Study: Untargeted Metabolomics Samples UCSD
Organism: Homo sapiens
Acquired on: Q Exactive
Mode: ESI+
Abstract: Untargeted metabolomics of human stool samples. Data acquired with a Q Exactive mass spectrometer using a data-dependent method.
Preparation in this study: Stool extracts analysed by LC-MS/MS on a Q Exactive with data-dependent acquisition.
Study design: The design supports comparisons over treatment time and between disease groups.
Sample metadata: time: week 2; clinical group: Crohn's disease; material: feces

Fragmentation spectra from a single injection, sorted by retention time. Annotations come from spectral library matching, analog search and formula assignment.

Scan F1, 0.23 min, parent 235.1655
ion at 84.0809, 100 = C5H10N+ / ion at 86.0966, 86 = C5H12N+ / ion at 235.1654, 36 = C10H23N2O4+ (precursor) / ion at 164.1072, 29 = C10H14NO+ (loss of H9NO3) / ion at 182.1180, 24 = C10H16NO2+ (loss of 2 H2O + NH3) / ion at 199.1446, 22 = C10H19N2O2+ (loss of 2 H2O) / ion at 217.1548, 16 = C10H21N2O3+ (loss of H2O) / ion at 103.1231, 14 = C5H15N2+ / ion at 200.1287, 14 = C10H18NO3+ (loss of H2O + NH3) / ion at 81.0337, 12 = C5H5O+
Interpretation: Likely formula C10H22N2O4 ([M+H]+, ion C10H23N2O4+). Likely class: Organooxygen compounds.
Chance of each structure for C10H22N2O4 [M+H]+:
0.39 1-(5-aminopentylamino)-3,4,5-trihydroxypentan-2-one, NCCCCCNCC(=O)C(O)C(O)CO
0.03 NCCCCCNCC1OC(O)C(O)C1O (in silico)
0.58 other

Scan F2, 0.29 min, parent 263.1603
ion at 209.1288, 100 = C11H17N2O2+ (loss of 3 H2O) / ion at 114.0916, 59 = C6H12NO+ / ion at 150.0916, 24 = C9H12NO+ / ion at 263.1603, 18 = C11H23N2O5+ (precursor) / ion at 70.0655, 17 = C4H8N+ / ion at 112.0759, 12 = C6H10NO+ / ion at 210.1323, 12 / ion at 131.1182, 10 = C6H15N2O+ / ion at 84.0809, 10 = C5H10N+ / ion at 158.9966, 9
Interpretation: Likely formula C11H22N2O5 ([M+H]+, ion C11H23N2O5+).
Chance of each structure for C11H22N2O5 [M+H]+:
0.10 CC(=O)NCCCCNCC(=O)C(O)C(O)CO (in silico)
0.90 other

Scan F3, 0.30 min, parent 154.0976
ion at 95.0604, 100 = C5H7N2+ from *CCc1c[nH]cn1 / ion at 137.0713, 41 = C7H9N2O+ (loss of NH3) / ion at 154.0977, 35 = C7H12N3O+ (precursor) / ion at 112.0871, 25 = C5H10N3+ (loss of C2H2O) / ion at 136.0873, 20 = C7H10N3+ (loss of H2O) / ion at 130.0172, 5 / ion at 96.0637, 5 / ion at 110.0714, 4 = C5H8N3+ (loss of C2H4O) / ion at 102.0219, 2 / ion at 109.0762, 2
Interpretation: C7H11N3O, seen as [M+H]+; assigned to N-Acetylhistamine, CC(=O)NCCc1c[nH]cn1.
Chance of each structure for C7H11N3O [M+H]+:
0.92 N-Acetylhistamine, CC(=O)NCCc1c[nH]cn1
0.08 other

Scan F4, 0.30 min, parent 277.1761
ion at 223.1442, 100 = C12H19N2O2+ (loss of 3 H2O) / ion at 164.1072, 20 = C10H14NO+ / ion at 128.1072, 20 = C7H14NO+ / ion at 84.0809, 16 = C5H10N+ / ion at 224.1477, 14 / ion at 277.1758, 12 = C12H25N2O5+ (precursor) / ion at 86.0965, 10 = C5H12N+ / ion at 148.0607, 10 = C5H10NO4+ / ion at 84.0445, 9 = C4H6NO+ / ion at 130.0502, 8 = C5H8NO3+
Interpretation: Likely formula C12H24N2O5 ([M+H]+, ion C12H25N2O5+).
Chance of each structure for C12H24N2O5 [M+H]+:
0.15 CC(=O)NCCCCCNCC(=O)C(O)C(O)CO (in silico)
0.05 CC(=O)NCCCCCNCC1(O)OCC(O)C1O (in silico)
0.80 other

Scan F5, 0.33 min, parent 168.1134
ion at 95.0604, 100 = C5H7N2+ from *CCc1c[nH]cn1 / ion at 168.1133, 48 = C8H14N3O+ (precursor) / ion at 112.0871, 37 = C5H10N3+ from *NCCc1c[nH]cn1 / ion at 150.1028, 26 = C8H12N3+ (loss of H2O) / ion at 78.9673, 9 / ion at 107.0493, 6 = C7H7O+ (loss of CH7N3) / ion at 96.0637, 5 / ion at 120.0116, 5 / ion at 150.0551, 4 / ion at 128.0195, 3
Interpretation: Level 2: C8H13N3O | [M+H]+ | CCC(=O)NCCc1c[nH]cn1

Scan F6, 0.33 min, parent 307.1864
ion at 223.1442, 100 = C12H19N2O2+ (loss of CH8O4) / ion at 126.0916, 44 = C7H12NO+ / ion at 84.0809, 41 = C5H10N+ / ion at 86.0965, 37 = C5H12N+ / ion at 159.1129, 35 = C7H15N2O2+ / ion at 132.1022, 26 = C6H14NO2+ / ion at 70.0655, 24 = C4H8N+ / ion at 289.1758, 20 = C13H25N2O5+ (loss of H2O) / ion at 307.1865, 19 = C13H27N2O6+ (precursor) / ion at 128.1073, 19 = C7H14NO+
Interpretation: Likely formula C13H26N2O6 ([M+H]+, ion C13H27N2O6+).
Chance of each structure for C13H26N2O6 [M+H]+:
0.22 CC(=O)NCCCCCNCC(=O)C(O)C(O)C(O)CO (in silico)
0.78 other

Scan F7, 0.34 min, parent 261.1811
ion at 84.0809, 100 = C5H10N+ / ion at 86.0965, 51 = C5H12N+ / ion at 145.1338, 23 / ion at 243.1704, 17 = C12H23N2O3+ (loss of H2O) / ion at 129.1025, 16 = C6H13N2O+ / ion at 130.0866, 13 = C6H12NO2+ / ion at 85.0285, 12 = C4H5O2+ / ion at 132.1022, 12 = C6H14NO2+ / ion at 199.1446, 12 / ion at 209.1288, 11
Interpretation: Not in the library, but it fragments like Lysyl-Isoleucine (CCC(C)C(NC(=O)C(N)CCCCN)C(=O)O) offset by +0.9840 = +O -HN. Likely C12H24N2O4, observed as [M+H]+. The formula is firmer than the structure.

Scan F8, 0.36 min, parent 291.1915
ion at 237.1599, 100 = C13H21N2O2+ (loss of 3 H2O) / ion at 164.1072, 27 = C10H14NO+ / ion at 238.1634, 15 / ion at 86.0965, 14 = C5H12N+ / ion at 142.1230, 11 = C8H16NO+ / ion at 291.1915, 10 = C13H27N2O5+ (precursor) / ion at 84.0809, 8 = C5H10N+ / ion at 159.1493, 7 = C8H19N2O+ / ion at 181.1339, 5 = C10H17N2O+ / ion at 81.0337, 4
Interpretation: Best ion formula, uncertain: C13H27N2O5+.
Chance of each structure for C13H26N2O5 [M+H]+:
0.13 CCC(=O)NCCCCCNCC(=O)C(O)C(O)CO (in silico)
0.87 other
